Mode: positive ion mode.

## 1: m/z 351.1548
70.0659:582[C4H8N+] 86.0971:481[C5H12N+] 120.0812:526[C8H10N+] 177.0551:582[C10H9O3+ loss of C7H14N2O3] 192.0661:946[C10H10NO3+ loss of C7H13NO3] 201.0667:572[C11H9N2O2+ loss of C6H14O4] 208.0974:824[C11H14NO3+ loss of C6H9NO3] 273.1242:999[C15H17N2O3+ loss of C2H6O3] 305.1518:434[C16H21N2O4+ loss of CH2O2] 333.1508:378
Assignment: Ion formula C17H23N2O6+; adduct and structure open. Estimated probability 0.99. RT 7.7 min.

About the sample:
Source given for the study: cereal vinegar sediment (food)
Acquired on: Q Exactive HF-X
Sample metadata: material: cereal vinegar sediment; method: positive mode, HSS T3, Q Exactive HF-X; extract: 80% methanol
Dataset: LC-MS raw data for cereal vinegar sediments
